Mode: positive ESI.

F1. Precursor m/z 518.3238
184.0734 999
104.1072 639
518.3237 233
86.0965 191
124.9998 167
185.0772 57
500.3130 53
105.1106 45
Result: [M+H]+ of LPC 18:3, C26H48NO7P (rule-based lipid annotation). Double-bond position and branching are not determined. RT 16.8 min.
Peaks:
  518.3237: precursor
  500.3130: C26H47NO6P+ (loss of H2O)
  184.0734: C5H15NO4P+
  124.9998: C2H6O4P+
  104.1072: C5H14NO+
  86.0965: C5H12N+

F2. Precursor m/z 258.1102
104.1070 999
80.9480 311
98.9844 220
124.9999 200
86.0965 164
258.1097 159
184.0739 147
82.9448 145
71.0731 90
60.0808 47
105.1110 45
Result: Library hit: Glycero-3-phosphocholine; C8H20NO6P; [M+H]+; C[N+](C)(C)CCOP(=O)([O-])OCC(O)CO. Stereochemistry is not determined. Belongs to Glycerophospholipids. RT 1.2 min.
Peaks:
  258.1097: precursor
  184.0739: C5H15NO4P+ (loss of C3H6O2)
  124.9999: C2H6O4P+
  104.1070: C5H14NO+
  98.9844: H4O4P+
  86.0965: C5H12N+
  60.0808: C3H10N+

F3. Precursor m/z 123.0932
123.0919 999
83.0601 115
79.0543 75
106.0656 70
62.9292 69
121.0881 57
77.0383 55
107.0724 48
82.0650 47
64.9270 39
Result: Composition C7H11N2+; not identified further. (p = 0.91). RT 21.5 min.
Peaks:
  107.0724: C7H9N+•
  106.0656: C7H8N+ (loss of NH3)
  83.0601: C4H7N2+ (loss of C3H4)
  82.0650: C5H8N+ (loss of C2H3N)
  79.0543: C6H7+ (loss of CH4N2)
  77.0383: C6H5+ (loss of CH6N2)

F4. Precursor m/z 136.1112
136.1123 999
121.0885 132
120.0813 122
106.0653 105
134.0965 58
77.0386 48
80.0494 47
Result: Composition C9H14N+; not identified further. (p = 0.92). RT 26.7 min.
Peaks:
  136.1123: precursor
  121.0885: C8H11N+•
  120.0813: C8H10N+ (loss of CH4)
  106.0653: C7H8N+ (loss of C2H6)
  80.0494: C5H6N+ (loss of C4H8)
  77.0386: C6H5+ (loss of C3H9N)

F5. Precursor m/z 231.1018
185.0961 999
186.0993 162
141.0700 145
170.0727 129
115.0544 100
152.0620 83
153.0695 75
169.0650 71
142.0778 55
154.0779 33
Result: Likely formula C14H14O3 ([M+H]+, ion C14H15O3+). Likely class: Naphthalenes. (p = 1.00). RT 12.4 min.
Peaks:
  185.0961: C13H13O+ (loss of CH2O2)
  170.0727: C12H10O+•
  169.0650: C12H9O+ (loss of C2H6O2)
  153.0695: C12H9+ (loss of C2H6O3)
  141.0700: C11H9+ (loss of C3H6O3)
  115.0544: C9H7+

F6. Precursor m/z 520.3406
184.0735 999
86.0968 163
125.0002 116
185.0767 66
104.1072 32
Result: lysophosphatidylcholine; LPC 18:2; C26H50NO7P; [M+H]+. The chain is known only by its carbons and double bonds. RT 18.0 min.
Peaks:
  184.0735: C5H15NO4P+
  125.0002: C2H6O4P+
  86.0968: C5H12N+

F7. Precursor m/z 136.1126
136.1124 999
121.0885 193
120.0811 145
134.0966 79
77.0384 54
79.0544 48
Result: Composition C9H14N+; not identified further. (p = 0.92). RT 25.8 min.
Peaks:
  136.1124: precursor
  121.0885: C8H11N+•
  120.0811: C8H10N+ (loss of CH4)
  79.0544: C6H7+ (loss of C3H7N)
  77.0384: C6H5+ (loss of C3H9N)

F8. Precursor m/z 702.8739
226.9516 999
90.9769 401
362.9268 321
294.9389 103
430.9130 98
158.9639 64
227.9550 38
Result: No annotation. RT 23.7 min.

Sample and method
Organism or sample type: Pseudo-nitzschia multistriata
Mass spectrometer: Bruker Daltonics maXis series
Medium: artificial sea water
Material: cell pellet endo-metabolites
Project: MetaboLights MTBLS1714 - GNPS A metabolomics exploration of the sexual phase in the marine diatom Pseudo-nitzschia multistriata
Keywords: GNPS Metabolomics MetaboLights
Repository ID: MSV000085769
